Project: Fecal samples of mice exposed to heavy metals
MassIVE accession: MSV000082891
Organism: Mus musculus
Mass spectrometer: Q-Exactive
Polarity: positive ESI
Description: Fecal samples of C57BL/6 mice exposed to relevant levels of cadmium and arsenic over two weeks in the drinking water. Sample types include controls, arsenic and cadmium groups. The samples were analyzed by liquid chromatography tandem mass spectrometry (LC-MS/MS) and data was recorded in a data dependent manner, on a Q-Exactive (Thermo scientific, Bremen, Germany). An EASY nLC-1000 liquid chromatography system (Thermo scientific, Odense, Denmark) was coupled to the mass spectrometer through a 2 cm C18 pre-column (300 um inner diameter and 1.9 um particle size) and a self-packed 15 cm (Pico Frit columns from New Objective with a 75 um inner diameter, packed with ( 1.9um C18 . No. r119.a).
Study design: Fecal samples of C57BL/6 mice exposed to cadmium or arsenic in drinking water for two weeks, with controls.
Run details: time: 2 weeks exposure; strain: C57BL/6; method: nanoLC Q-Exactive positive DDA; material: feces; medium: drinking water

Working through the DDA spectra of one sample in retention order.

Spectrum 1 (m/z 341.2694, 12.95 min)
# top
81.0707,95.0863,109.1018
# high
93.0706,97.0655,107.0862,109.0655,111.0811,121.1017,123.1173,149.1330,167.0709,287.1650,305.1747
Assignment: Ion formula C20H37O4+; adduct and structure open. Estimated probability 1.00.
Assigned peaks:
  81.0707: C6H9+
  93.0706: C7H9+
  95.0863: C7H11+
  97.0655: C6H9O+
  107.0862: C8H11+
  109.0655: C7H9O+
  109.1018: C8H13+
  111.0811: C7H11O+
  121.1017: C9H13+
  123.1173: C9H15+
  149.1330: C11H17+ (loss of C9H20O4)
  167.0709: C9H11O3+ (loss of C11H26O)

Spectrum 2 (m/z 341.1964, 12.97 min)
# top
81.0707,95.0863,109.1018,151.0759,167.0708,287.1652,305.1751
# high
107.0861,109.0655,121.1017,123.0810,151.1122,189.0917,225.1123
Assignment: Ion formula C18H29O6+; adduct and structure open. Estimated probability 0.99.
Assigned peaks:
  81.0707: C6H9+
  95.0863: C7H11+
  107.0861: C8H11+
  109.0655: C7H9O+
  109.1018: C8H13+
  121.1017: C9H13+
  123.0810: C8H11O+
  151.0759: C9H11O2+ (loss of C9H18O4)
  151.1122: C10H15O+ (loss of C8H14O5)
  167.0708: C9H11O3+ (loss of C9H18O3)
  225.1123: C12H17O4+ (loss of C6H12O2)
  287.1652: C18H23O3+ (loss of 3 H2O)
  305.1751: C18H25O4+ (loss of 2 H2O)

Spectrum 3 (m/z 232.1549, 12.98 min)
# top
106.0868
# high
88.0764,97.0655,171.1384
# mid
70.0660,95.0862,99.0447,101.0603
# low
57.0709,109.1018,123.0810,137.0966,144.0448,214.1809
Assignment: Ion formula C11H22NO4+; adduct and structure open. Estimated probability 0.99.
Assigned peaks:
  57.0709: C4H9+ (loss of C7H13NO4)
  95.0862: C7H11+ (loss of C4H11NO4)
  97.0655: C6H9O+ (loss of C5H13NO3)
  99.0447: C5H7O2+ (loss of C6H15NO2)
  101.0603: C5H9O2+ (loss of C6H13NO2)
  109.1018: C8H13+ (loss of C3H9NO4)
  123.0810: C8H11O+ (loss of C3H11NO3)
  171.1384: C10H19O2+ (loss of CH3NO2)

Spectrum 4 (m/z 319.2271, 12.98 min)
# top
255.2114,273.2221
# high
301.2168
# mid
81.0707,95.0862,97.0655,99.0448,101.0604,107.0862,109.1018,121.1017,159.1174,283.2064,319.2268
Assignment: Ion formula C20H31O3+; adduct and structure open. Estimated probability 1.00.
Structure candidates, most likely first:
  Isosteviol, CC12CCC3C(CCC4C(C)(C(=O)O)CCCC34C)(CC1=O)C2 as [M+H]+ (0.07)
  CC1(C(=O)O)CCCC2(C)C3CCC4CC3(CCC12)CC4(O)CO as [M+H-H2O]+ (0.06)
  Steviol, C=C1CC23CCC4C(C)(C(=O)O)CCCC4(C)C2CCC1(O)C3 as [M+H]+ (0.05)
  other (0.82)
Assigned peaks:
  81.0707: C6H9+
  95.0862: C7H11+
  97.0655: C6H9O+
  99.0448: C5H7O2+
  101.0604: C5H9O2+
  107.0862: C8H11+
  109.1018: C8H13+
  121.1017: C9H13+ (loss of C11H18O3)
  159.1174: C12H15+ (loss of C8H16O3)
  255.2114: C19H27+ (loss of CH2O2 + H2O)
  273.2221: C19H29O+ (loss of CH2O2)
  283.2064: C20H27O+ (loss of 2 H2O)
  301.2168: C20H29O2+ (loss of H2O)
  319.2268: C20H31O3+ precursor

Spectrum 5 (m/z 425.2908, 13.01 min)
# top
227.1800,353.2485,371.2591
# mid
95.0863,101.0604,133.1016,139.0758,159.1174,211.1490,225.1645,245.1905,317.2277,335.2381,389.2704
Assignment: C24H41O6+; most likely C24H40O6 as [M+H]+. No structure assigned. Estimated probability 0.96.
Structure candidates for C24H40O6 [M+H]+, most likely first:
  CC(CCC(=O)O)C1CCC2C3C(O)C(O)C4CC(O)CCC4(C)C3CC(O)C12C (0.17)
  CC(CCC(=O)O)C1(O)CCC2C3C(O)CC4CC(O)CCC4(C)C3CC(O)C21C (0.12)
  CC(CCC(=O)O)C1C(O)CC2C3C(O)CC4CC(O)CCC4(C)C3CC(O)C21C (0.08)
  1beta-Hydroxycholic acid, CC(CCC(=O)O)C1CCC2C3C(O)CC4CC(O)CC(O)C4(C)C3CC(O)C12C (0.08)
  other (0.55)
Assigned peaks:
  95.0863: C7H11+
  101.0604: C5H9O2+
  133.1016: C10H13+
  139.0758: C8H11O2+
  159.1174: C12H15+
  211.1490: C16H19+
  225.1645: C17H21+
  227.1800: C17H23+ (loss of C7H18O6)
  245.1905: C17H25O+ (loss of C7H16O5)
  335.2381: C24H31O+ (loss of H10O5)
  353.2485: C24H33O2+ (loss of H8O4)
  371.2591: C24H35O3+ (loss of 3 H2O)
  389.2704: C24H37O4+ (loss of 2 H2O)

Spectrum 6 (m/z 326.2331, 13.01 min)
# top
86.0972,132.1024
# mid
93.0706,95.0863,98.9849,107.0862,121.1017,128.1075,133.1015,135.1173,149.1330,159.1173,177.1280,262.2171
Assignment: Ion formula C18H32NO4+; adduct and structure open. Estimated probability 1.00.
Structure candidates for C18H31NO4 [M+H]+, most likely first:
  N-<9,10-dihydrojasmonoyl>-(S)-isoleucine, CCCCCC1C(=O)CCC1CC(=O)NC(C(=O)O)C(C)CC (0.21)
  other (0.79)
Assigned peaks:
  86.0972: C5H12N+
  93.0706: C7H9+
  95.0863: C7H11+
  107.0862: C8H11+
  121.1017: C9H13+
  128.1075: C7H14NO+ (loss of C11H18O3)
  132.1024: C6H14NO2+ (loss of C12H18O2)
  133.1015: C10H13+ (loss of C8H19NO4)
  135.1173: C10H15+ (loss of C8H17NO4)
  149.1330: C11H17+ (loss of C7H15NO4)
  159.1173: C12H15+ (loss of C6H17NO4)
  177.1280: C12H17O+ (loss of C6H15NO3)
  262.2171: C17H28NO+ (loss of CH2O2 + H2O)

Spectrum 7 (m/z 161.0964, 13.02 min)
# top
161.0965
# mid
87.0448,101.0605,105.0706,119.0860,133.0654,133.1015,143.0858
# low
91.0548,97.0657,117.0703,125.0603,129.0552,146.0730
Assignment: Ion formula C11H13O+; adduct and structure open. Estimated probability 0.99.
Assigned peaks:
  91.0548: C7H7+ (loss of C4H6O)
  97.0657: C6H9O+ (loss of C5H4)
  105.0706: C8H9+ (loss of C3H4O)
  117.0703: C9H9+ (loss of C2H4O)
  119.0860: C9H11+ (loss of C2H2O)
  133.0654: C9H9O+ (loss of C2H4)
  133.1015: C10H13+ (loss of CO)
  143.0858: C11H11+ (loss of H2O)
  146.0730: C10H10O+•
  161.0965: C11H13O+ precursor

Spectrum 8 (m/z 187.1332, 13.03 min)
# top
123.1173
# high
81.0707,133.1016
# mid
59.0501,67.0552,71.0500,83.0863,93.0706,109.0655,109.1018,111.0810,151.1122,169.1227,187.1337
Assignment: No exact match. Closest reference: 3-hydroxy-8-undecenoic acid, CCC=CCCCCC(O)CC(=O)O ([M+H]+ 201.1485), shifted by -14.0157 (-CH2). That gives C10H18O3 ([M+H]+). Treat the relationship as a lead only.
Assigned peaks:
  59.0501: C3H7O+ (loss of C7H12O2)
  67.0552: C5H7+ (loss of C5H12O3)
  71.0500: C4H7O+ (loss of C6H12O2)
  81.0707: C6H9+ (loss of C4H10O3)
  83.0863: C6H11+ (loss of C4H8O3)
  93.0706: C7H9+ (loss of C3H10O3)
  109.0655: C7H9O+ (loss of C3H10O2)
  109.1018: C8H13+ (loss of C2H6O3)
  123.1173: C9H15+ (loss of CH2O2 + H2O)
  133.1016: C10H13+ (loss of 3 H2O)
  151.1122: C10H15O+ (loss of 2 H2O)
  169.1227: C10H17O2+ (loss of H2O)
  187.1337: C10H19O3+ precursor

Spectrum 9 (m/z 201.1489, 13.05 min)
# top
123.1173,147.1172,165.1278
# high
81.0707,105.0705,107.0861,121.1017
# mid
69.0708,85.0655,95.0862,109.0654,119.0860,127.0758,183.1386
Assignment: Ion formula C11H21O3+; adduct and structure open. Estimated probability 1.00.
Assigned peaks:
  69.0708: C5H9+ (loss of C6H12O3)
  81.0707: C6H9+ (loss of C5H12O3)
  85.0655: C5H9O+ (loss of C6H12O2)
  95.0862: C7H11+ (loss of C4H10O3)
  105.0705: C8H9+ (loss of C3H12O3)
  107.0861: C8H11+ (loss of C3H10O3)
  109.0654: C7H9O+ (loss of C4H12O2)
  119.0860: C9H11+ (loss of C2H10O3)
  121.1017: C9H13+ (loss of C2H8O3)
  123.1173: C9H15+ (loss of C2H6O3)
  127.0758: C7H11O2+ (loss of C4H10O)
  147.1172: C11H15+ (loss of 3 H2O)
  165.1278: C11H17O+ (loss of 2 H2O)
  183.1386: C11H19O2+ (loss of H2O)

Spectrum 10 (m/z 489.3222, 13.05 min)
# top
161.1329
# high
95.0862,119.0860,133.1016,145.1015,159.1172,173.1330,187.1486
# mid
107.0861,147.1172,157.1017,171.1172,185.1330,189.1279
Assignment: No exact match. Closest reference: a known compound, CC1CCC2(C(=O)O)CCC3(C)C(=CCC4C5(C)C(O)C(O)C(O)C(C)(C)C5CCC43C)C2C1(C)O ([M+H]+ 505.3524), shifted by -16.0313 (-CH4). That gives C29H44O6 ([M+H]+). The formula is firmer than the structure.
Assigned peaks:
  95.0862: C7H11+
  107.0861: C8H11+
  119.0860: C9H11+
  133.1016: C10H13+
  145.1015: C11H13+
  147.1172: C11H15+
  157.1017: C12H13+
  159.1172: C12H15+
  161.1329: C12H17+
  171.1172: C13H15+
  173.1330: C13H17+
  185.1330: C14H17+
  187.1486: C14H19+
  189.1279: C13H17O+

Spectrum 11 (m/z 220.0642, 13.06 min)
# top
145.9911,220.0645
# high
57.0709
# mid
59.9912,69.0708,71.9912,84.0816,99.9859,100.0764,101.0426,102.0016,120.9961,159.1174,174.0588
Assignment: C8H14NO4S+; most likely C8H13NO4S as [M+H]+. No structure assigned. Estimated probability 0.90.
Assigned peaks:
  57.0709: C4H9+ (loss of C4H5NO4S)
  59.9912: CH2NS+ (loss of C7H12O4)
  69.0708: C5H9+ (loss of C3H5NO4S)
  71.9912: C2H2NS+ (loss of C6H12O4)
  84.0816: C5H10N+ (loss of C3H4O4S)
  99.9859: C3H2NOS+ (loss of C5H12O3)
  100.0764: C5H10NO+ (loss of C3H4O3S)
  101.0426: C5H9S+ (loss of C3H5NO4)
  102.0016: C3H4NOS+ (loss of C5H10O3)
  120.9961: C3H5O3S+ (loss of C5H9NO)
  145.9911: C4H4NO3S+ (loss of C4H10O)
  174.0588: C7H12NO2S+ (loss of CH2O2)
  220.0645: C8H14NO4S+ precursor

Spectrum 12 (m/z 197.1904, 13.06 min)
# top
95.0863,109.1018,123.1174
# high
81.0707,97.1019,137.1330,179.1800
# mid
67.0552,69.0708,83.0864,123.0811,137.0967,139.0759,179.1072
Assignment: C13H25O+; most likely C13H24O as [M+H]+. No structure assigned. Estimated probability 0.96.
Structure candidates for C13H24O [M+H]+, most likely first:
  4-(2,6,6-Trimethyl-1-cyclohexenyl)-2-butanol, CC1=C(CCC(C)O)C(C)(C)CCC1 (0.10)
  2,6-dimethyl-2-(4-methylpent-4-enyl)oxane, C=C(C)CCCC1(C)CCCC(C)O1 (0.06)
  other (0.84)
Assigned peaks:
  67.0552: C5H7+ (loss of C8H18O)
  69.0708: C5H9+ (loss of C8H16O)
  81.0707: C6H9+ (loss of C7H16O)
  83.0864: C6H11+ (loss of C7H14O)
  95.0863: C7H11+ (loss of C6H14O)
  97.1019: C7H13+ (loss of C6H12O)
  109.1018: C8H13+ (loss of C5H12O)
  123.1174: C9H15+ (loss of C4H10O)
  137.1330: C10H17+ (loss of C3H8O)
  179.1800: C13H23+ (loss of H2O)

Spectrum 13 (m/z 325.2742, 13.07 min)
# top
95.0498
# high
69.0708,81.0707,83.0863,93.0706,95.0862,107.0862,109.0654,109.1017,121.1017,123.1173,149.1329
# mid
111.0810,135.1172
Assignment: Ion formula C20H37O3+; adduct and structure open. Estimated probability 1.00.
Assigned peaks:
  69.0708: C5H9+
  81.0707: C6H9+
  83.0863: C6H11+
  93.0706: C7H9+
  95.0498: C6H7O+
  95.0862: C7H11+
  107.0862: C8H11+
  109.0654: C7H9O+
  109.1017: C8H13+
  111.0810: C7H11O+
  121.1017: C9H13+
  123.1173: C9H15+
  135.1172: C10H15+ (loss of C10H22O3)
  149.1329: C11H17+ (loss of C9H20O3)

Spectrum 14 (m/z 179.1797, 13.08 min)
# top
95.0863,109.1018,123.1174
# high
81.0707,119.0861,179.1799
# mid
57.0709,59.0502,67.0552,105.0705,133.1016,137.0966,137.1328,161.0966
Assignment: Ion formula C13H23+; adduct and structure open. Estimated probability 1.00.
Assigned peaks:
  57.0709: C4H9+ (loss of C9H14)
  67.0552: C5H7+ (loss of C8H16)
  81.0707: C6H9+ (loss of C7H14)
  95.0863: C7H11+ (loss of C6H12)
  109.1018: C8H13+ (loss of C5H10)
  123.1174: C9H15+ (loss of C4H8)
  137.1328: C10H17+ (loss of C3H6)
  179.1799: C13H23+ precursor

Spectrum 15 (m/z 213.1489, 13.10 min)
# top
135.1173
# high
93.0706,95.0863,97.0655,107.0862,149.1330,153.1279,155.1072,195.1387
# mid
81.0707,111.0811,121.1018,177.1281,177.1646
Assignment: Ion formula C12H21O3+; adduct and structure open. Estimated probability 1.00.
Assigned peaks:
  81.0707: C6H9+ (loss of C6H12O3)
  93.0706: C7H9+ (loss of C5H12O3)
  95.0863: C7H11+ (loss of C5H10O3)
  97.0655: C6H9O+ (loss of C6H12O2)
  107.0862: C8H11+ (loss of C4H10O3)
  111.0811: C7H11O+ (loss of C5H10O2)
  121.1018: C9H13+ (loss of C3H8O3)
  135.1173: C10H15+ (loss of C2H6O3)
  149.1330: C11H17+ (loss of CH2O2 + H2O)
  153.1279: C10H17O+ (loss of C2H4O2)
  155.1072: C9H15O2+ (loss of C3H6O)
  177.1281: C12H17O+ (loss of 2 H2O)
  195.1387: C12H19O2+ (loss of H2O)

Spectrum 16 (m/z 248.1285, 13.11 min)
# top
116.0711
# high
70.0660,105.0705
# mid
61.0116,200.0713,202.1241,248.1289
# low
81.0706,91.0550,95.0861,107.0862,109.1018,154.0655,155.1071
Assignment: Level 3: C14H17NO3 | [M+H]+ | O=C(O)C1CCCN1C(=O)CCc1ccccc1 or isomer.
Assigned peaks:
  70.0660: C4H8N+ (loss of C10H10O3)
  91.0550: C7H7+ (loss of C7H11NO3)
  105.0705: C8H9+ (loss of C6H9NO3)
  116.0711: C5H10NO2+ (loss of C9H8O)
  202.1241: C13H16NO+ (loss of CH2O2)
  248.1289: C14H18NO3+ precursor

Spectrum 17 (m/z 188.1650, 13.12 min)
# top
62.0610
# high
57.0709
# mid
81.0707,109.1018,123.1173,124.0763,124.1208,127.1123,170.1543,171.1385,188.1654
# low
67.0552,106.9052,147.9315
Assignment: C10H22NO2+; most likely C10H21NO2 as [M+H]+. No structure assigned. Estimated probability 0.99.
Structure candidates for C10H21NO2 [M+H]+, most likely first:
  NAE 8:0, CCCCCCCC(=O)NCCO (0.49)
  other (0.51)
Assigned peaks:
  57.0709: C4H9+ (loss of C6H13NO2)
  62.0610: C2H8NO+ (loss of C8H14O)
  67.0552: C5H7+ (loss of C5H15NO2)
  81.0707: C6H9+ (loss of C4H13NO2)
  109.1018: C8H13+ (loss of C2H9NO2)
  123.1173: C9H15+ (loss of CH7NO2)
  127.1123: C8H15O+ (loss of C2H7NO)
  170.1543: C10H20NO+ (loss of H2O)
  171.1385: C10H19O2+ (loss of NH3)
  188.1654: C10H22NO2+ precursor

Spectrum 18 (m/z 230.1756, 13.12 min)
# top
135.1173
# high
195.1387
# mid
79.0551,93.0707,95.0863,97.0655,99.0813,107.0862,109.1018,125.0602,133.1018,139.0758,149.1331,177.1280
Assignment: C12H24NO3+; most likely C12H20O3 as [M+NH4]+. No structure assigned. Estimated probability 0.97.
Structure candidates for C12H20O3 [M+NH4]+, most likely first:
  Dihydrojasmonic Acid, CCCCCC1C(=O)CCC1CC(=O)O (0.33)
  other (0.67)
Assigned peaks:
  79.0551: C6H7+ (loss of C6H17NO3)
  93.0707: C7H9+ (loss of C5H15NO3)
  95.0863: C7H11+ (loss of C5H13NO3)
  97.0655: C6H9O+ (loss of C6H15NO2)
  99.0813: C6H11O+ (loss of C6H13NO2)
  107.0862: C8H11+ (loss of C4H13NO3)
  109.1018: C8H13+ (loss of C4H11NO3)
  125.0602: C7H9O2+ (loss of C5H15NO)
  133.1018: C10H13+ (loss of C2H11NO3)
  135.1173: C10H15+ (loss of C2H9NO3)
  149.1331: C11H17+ (loss of CH7NO3)
  177.1280: C12H17O+ (loss of 2 H2O + NH3)
  195.1387: C12H19O2+ (loss of H2O + NH3)

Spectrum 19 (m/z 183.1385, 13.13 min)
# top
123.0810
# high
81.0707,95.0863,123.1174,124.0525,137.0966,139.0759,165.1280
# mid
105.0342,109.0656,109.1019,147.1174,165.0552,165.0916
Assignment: C11H19O2+; most likely C11H18O2 as [M+H]+. No structure assigned. Estimated probability 0.94.
Assigned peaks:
  81.0707: C6H9+ (loss of C5H10O2)
  95.0863: C7H11+ (loss of C4H8O2)
  109.0656: C7H9O+ (loss of C4H10O)
  109.1019: C8H13+ (loss of C3H6O2)
  123.0810: C8H11O+ (loss of C3H8O)
  123.1174: C9H15+ (loss of C2H4O2)
  137.0966: C9H13O+ (loss of C2H6O)
  139.0759: C8H11O2+ (loss of C3H8)
  147.1174: C11H15+ (loss of 2 H2O)
  165.1280: C11H17O+ (loss of H2O)

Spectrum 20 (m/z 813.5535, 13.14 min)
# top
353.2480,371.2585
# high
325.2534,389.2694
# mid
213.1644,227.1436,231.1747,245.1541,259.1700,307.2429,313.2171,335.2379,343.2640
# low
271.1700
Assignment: Ion formula C48H77O10+; adduct and structure open. Estimated probability 1.00.
Structure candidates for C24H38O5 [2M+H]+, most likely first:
  7-Ketodeoxycholic acid, CC(CCC(=O)O)C1CCC2C3C(=O)CC4CC(O)CCC4(C)C3CC(O)C12C (0.30)
  other (0.70)
Assigned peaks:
  213.1644: C16H21+
  227.1436: C16H19O+
  231.1747: C16H23O+
  245.1541: C16H21O2+
  259.1700: C17H23O2+
  271.1700: C18H23O2+
  307.2429: C23H31+
  313.2171: C21H29O2+
  325.2534: C23H33O+
  335.2379: C24H31O+
  343.2640: C23H35O2+
  353.2480: C24H33O2+
  371.2585: C24H35O3+
  389.2694: C24H37O4+

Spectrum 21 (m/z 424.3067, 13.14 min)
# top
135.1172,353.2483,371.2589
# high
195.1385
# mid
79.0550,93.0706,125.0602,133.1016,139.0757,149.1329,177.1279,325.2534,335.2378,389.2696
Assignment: Ion formula C24H42NO5+; adduct and structure open. Estimated probability 0.98.
Assigned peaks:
  79.0550: C6H7+
  93.0706: C7H9+
  125.0602: C7H9O2+
  133.1016: C10H13+
  135.1172: C10H15+
  139.0757: C8H11O2+
  149.1329: C11H17+
  177.1279: C12H17O+
  195.1385: C12H19O2+
  325.2534: C23H33O+ (loss of CH9NO4)
  335.2378: C24H31O+ (loss of H11NO4)
  353.2483: C24H33O2+ (loss of H9NO3)
  371.2589: C24H35O3+ (loss of 2 H2O + NH3)
  389.2696: C24H37O4+ (loss of H2O + NH3)

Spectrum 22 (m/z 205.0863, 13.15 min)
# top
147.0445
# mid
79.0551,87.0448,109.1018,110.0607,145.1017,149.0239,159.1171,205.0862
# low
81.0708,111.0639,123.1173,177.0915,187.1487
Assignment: Ion formula C12H13O3+; adduct and structure open. Estimated probability 0.99.
Assigned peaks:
  79.0551: C6H7+ (loss of C6H6O3)
  87.0448: C4H7O2+ (loss of C8H6O)
  147.0445: C9H7O2+ (loss of C3H6O)
  149.0239: C8H5O3+ (loss of C4H8)
  177.0915: C11H13O2+ (loss of CO)
  205.0862: C12H13O3+ precursor

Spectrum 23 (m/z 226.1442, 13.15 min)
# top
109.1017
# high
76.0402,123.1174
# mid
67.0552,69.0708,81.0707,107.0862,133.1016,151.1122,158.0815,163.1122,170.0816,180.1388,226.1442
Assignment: Ion formula C12H20NO3+; adduct and structure open. Estimated probability 1.00.
Assigned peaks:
  67.0552: C5H7+ (loss of C7H13NO3)
  69.0708: C5H9+ (loss of C7H11NO3)
  76.0402: C2H6NO2+ (loss of C10H14O)
  81.0707: C6H9+ (loss of C6H11NO3)
  107.0862: C8H11+ (loss of C4H9NO3)
  109.1017: C8H13+ (loss of C4H7NO3)
  123.1174: C9H15+ (loss of C3H5NO3)
  133.1016: C10H13+ (loss of C2H7NO3)
  151.1122: C10H15O+ (loss of C2H5NO2)
  158.0815: C7H12NO3+ (loss of C5H8)
  163.1122: C11H15O+ (loss of CH5NO2)
  170.0816: C8H12NO3+ (loss of C4H8)
  180.1388: C11H18NO+ (loss of CH2O2)
  226.1442: C12H20NO3+ precursor

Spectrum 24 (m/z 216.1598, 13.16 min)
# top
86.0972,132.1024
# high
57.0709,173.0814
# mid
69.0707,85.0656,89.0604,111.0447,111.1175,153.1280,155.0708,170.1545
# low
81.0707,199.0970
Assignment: C11H22NO3+; most likely C11H21NO3 as [M+H]+. No structure assigned. Estimated probability 0.99.
Assigned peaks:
  57.0709: C4H9+ (loss of C7H13NO3)
  69.0707: C5H9+ (loss of C6H13NO3)
  81.0707: C6H9+ (loss of C5H13NO3)
  85.0656: C5H9O+ (loss of C6H13NO2)
  86.0972: C5H12N+ (loss of C6H10O3)
  111.0447: C6H7O2+ (loss of C5H15NO)
  111.1175: C8H15+ (loss of C3H7NO3)
  132.1024: C6H14NO2+ (loss of C5H8O)
  153.1280: C10H17O+ (loss of CH5NO2)
  170.1545: C10H20NO+ (loss of CH2O2)

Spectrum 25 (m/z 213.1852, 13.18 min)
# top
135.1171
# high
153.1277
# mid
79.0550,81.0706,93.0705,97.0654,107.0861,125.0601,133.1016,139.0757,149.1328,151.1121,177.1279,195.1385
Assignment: C13H25O2+; most likely C13H24O2 as [M+H]+. No structure assigned. Estimated probability 0.98.
Assigned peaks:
  79.0550: C6H7+ (loss of C7H18O2)
  81.0706: C6H9+ (loss of C7H16O2)
  93.0705: C7H9+ (loss of C6H16O2)
  97.0654: C6H9O+ (loss of C7H16O)
  107.0861: C8H11+ (loss of C5H14O2)
  133.1016: C10H13+ (loss of C3H12O2)
  135.1171: C10H15+ (loss of C3H10O2)
  149.1328: C11H17+ (loss of C2H8O2)
  151.1121: C10H15O+ (loss of C3H10O)
  153.1277: C10H17O+ (loss of C3H8O)

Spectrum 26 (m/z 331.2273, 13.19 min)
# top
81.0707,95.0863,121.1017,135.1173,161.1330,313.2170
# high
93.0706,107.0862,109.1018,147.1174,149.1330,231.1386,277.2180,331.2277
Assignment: Ion formula C21H31O3+; adduct and structure open. Estimated probability 0.99.
Assigned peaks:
  81.0707: C6H9+
  93.0706: C7H9+
  95.0863: C7H11+
  107.0862: C8H11+
  109.1018: C8H13+
  121.1017: C9H13+
  135.1173: C10H15+ (loss of C11H16O3)
  147.1174: C11H15+ (loss of C10H16O3)
  149.1330: C11H17+ (loss of C10H14O3)
  161.1330: C12H17+ (loss of C9H14O3)
  231.1386: C15H19O2+ (loss of C6H12O)
  277.2180: C18H29O2+ (loss of C3H2O)
  313.2170: C21H29O2+ (loss of H2O)
  331.2277: C21H31O3+ precursor

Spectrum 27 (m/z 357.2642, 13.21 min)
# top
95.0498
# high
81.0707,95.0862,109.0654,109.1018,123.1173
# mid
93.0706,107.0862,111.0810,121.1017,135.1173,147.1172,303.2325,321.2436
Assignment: C20H37O5+; most likely C20H36O5 as [M+H]+. No structure assigned. Estimated probability 0.78.
Assigned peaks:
  81.0707: C6H9+
  93.0706: C7H9+
  95.0498: C6H7O+
  95.0862: C7H11+
  107.0862: C8H11+
  109.0654: C7H9O+
  109.1018: C8H13+
  111.0810: C7H11O+
  121.1017: C9H13+
  123.1173: C9H15+
  135.1173: C10H15+
  147.1172: C11H15+
  303.2325: C20H31O2+ (loss of 3 H2O)
  321.2436: C20H33O3+ (loss of 2 H2O)

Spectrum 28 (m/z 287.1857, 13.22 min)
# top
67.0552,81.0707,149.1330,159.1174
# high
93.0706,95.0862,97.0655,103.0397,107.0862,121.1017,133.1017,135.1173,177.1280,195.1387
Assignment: Ion formula C15H27O5+; adduct and structure open. Estimated probability 0.97.
Assigned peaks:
  67.0552: C5H7+
  81.0707: C6H9+
  93.0706: C7H9+ (loss of C8H18O5)
  95.0862: C7H11+ (loss of C8H16O5)
  97.0655: C6H9O+ (loss of C9H18O4)
  103.0397: C4H7O3+ (loss of C11H20O2)
  107.0862: C8H11+ (loss of C7H16O5)
  121.1017: C9H13+ (loss of C6H14O5)
  133.1017: C10H13+ (loss of C5H14O5)
  135.1173: C10H15+ (loss of C5H12O5)
  149.1330: C11H17+ (loss of C4H10O5)
  159.1174: C12H15+ (loss of C3H12O5)
  177.1280: C12H17O+ (loss of C3H10O4)
  195.1387: C12H19O2+ (loss of C3H8O3)

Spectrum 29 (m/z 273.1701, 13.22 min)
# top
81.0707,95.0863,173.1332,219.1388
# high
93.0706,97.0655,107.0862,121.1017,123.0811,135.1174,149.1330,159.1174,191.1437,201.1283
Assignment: C14H25O5+; most likely C14H24O5 as [M+H]+. No structure assigned. Estimated probability 0.91.
Assigned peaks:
  81.0707: C6H9+ (loss of C8H16O5)
  93.0706: C7H9+ (loss of C7H16O5)
  95.0863: C7H11+ (loss of C7H14O5)
  97.0655: C6H9O+ (loss of C8H16O4)
  107.0862: C8H11+ (loss of C6H14O5)
  121.1017: C9H13+ (loss of C5H12O5)
  123.0811: C8H11O+ (loss of C6H14O4)
  135.1174: C10H15+ (loss of C4H10O5)
  149.1330: C11H17+ (loss of C3H8O5)
  159.1174: C12H15+ (loss of C2H10O5)
  173.1332: C13H17+ (loss of CH8O5)
  191.1437: C13H19O+ (loss of CH6O4)
  201.1283: C14H17O+ (loss of H8O4)
  219.1388: C14H19O2+ (loss of 3 H2O)

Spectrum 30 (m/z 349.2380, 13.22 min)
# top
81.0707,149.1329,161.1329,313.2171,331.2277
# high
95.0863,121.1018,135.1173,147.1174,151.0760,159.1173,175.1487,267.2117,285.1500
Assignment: Ion formula C21H33O4+; adduct and structure open. Estimated probability 1.00.
Assigned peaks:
  81.0707: C6H9+
  95.0863: C7H11+
  121.1018: C9H13+
  135.1173: C10H15+
  147.1174: C11H15+
  149.1329: C11H17+
  151.0760: C9H11O2+ (loss of C12H22O2)
  159.1173: C12H15+ (loss of C9H18O4)
  161.1329: C12H17+ (loss of C9H16O4)
  175.1487: C13H19+ (loss of C8H14O4)
  267.2117: C20H27+ (loss of CH6O4)
  313.2171: C21H29O2+ (loss of 2 H2O)
  331.2277: C21H31O3+ (loss of H2O)

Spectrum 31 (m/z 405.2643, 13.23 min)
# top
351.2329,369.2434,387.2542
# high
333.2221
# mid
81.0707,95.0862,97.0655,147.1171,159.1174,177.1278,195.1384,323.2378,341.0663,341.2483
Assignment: Level 3: related to the [M+H]+ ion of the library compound, CC(CCC(=O)O)C1CCC2C3C(=O)C(O)C4CC(O)CCC4(C)C3CCC12C, with -H2 (-2.0157 Da). Likely C24H36O5, observed as [M+H]+. The link is tentative.
Assigned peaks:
  81.0707: C6H9+
  95.0862: C7H11+
  147.1171: C11H15+
  159.1174: C12H15+
  177.1278: C12H17O+
  195.1384: C12H19O2+
  323.2378: C23H31O+ (loss of CH6O4)
  333.2221: C24H29O+ (loss of H8O4)
  341.2483: C23H33O2+ (loss of CH2O2 + H2O)
  351.2329: C24H31O2+ (loss of 3 H2O)
  369.2434: C24H33O3+ (loss of 2 H2O)
  387.2542: C24H35O4+ (loss of H2O)

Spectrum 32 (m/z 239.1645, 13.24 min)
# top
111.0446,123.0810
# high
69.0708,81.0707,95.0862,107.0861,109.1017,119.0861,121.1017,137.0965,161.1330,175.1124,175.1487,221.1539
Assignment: Ion formula C14H23O3+; adduct and structure open. Estimated probability 1.00.
Assigned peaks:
  69.0708: C5H9+ (loss of C9H14O3)
  81.0707: C6H9+ (loss of C8H14O3)
  95.0862: C7H11+ (loss of C7H12O3)
  107.0861: C8H11+ (loss of C6H12O3)
  109.1017: C8H13+ (loss of C6H10O3)
  111.0446: C6H7O2+ (loss of C8H16O)
  119.0861: C9H11+ (loss of C5H12O3)
  121.1017: C9H13+ (loss of C5H10O3)
  123.0810: C8H11O+ (loss of C6H12O2)
  137.0965: C9H13O+ (loss of C5H10O2)
  161.1330: C12H17+ (loss of C2H6O3)
  175.1124: C12H15O+ (loss of C2H8O2)
  175.1487: C13H19+ (loss of CH2O2 + H2O)
  221.1539: C14H21O2+ (loss of H2O)

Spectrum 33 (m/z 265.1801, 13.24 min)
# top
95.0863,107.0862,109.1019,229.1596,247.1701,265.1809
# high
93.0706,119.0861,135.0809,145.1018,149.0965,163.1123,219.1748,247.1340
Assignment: Ion formula C16H25O3+; adduct and structure open. Estimated probability 1.00.
Assigned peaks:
  93.0706: C7H9+ (loss of C9H16O3)
  95.0863: C7H11+ (loss of C9H14O3)
  107.0862: C8H11+ (loss of C8H14O3)
  109.1019: C8H13+ (loss of C8H12O3)
  119.0861: C9H11+ (loss of C7H14O3)
  135.0809: C9H11O+ (loss of C7H14O2)
  145.1018: C11H13+ (loss of C5H12O3)
  149.0965: C10H13O+ (loss of C6H12O2)
  163.1123: C11H15O+ (loss of C5H10O2)
  219.1748: C15H23O+ (loss of CH2O2)
  229.1596: C16H21O+ (loss of 2 H2O)
  247.1701: C16H23O2+ (loss of H2O)
  265.1809: C16H25O3+ precursor
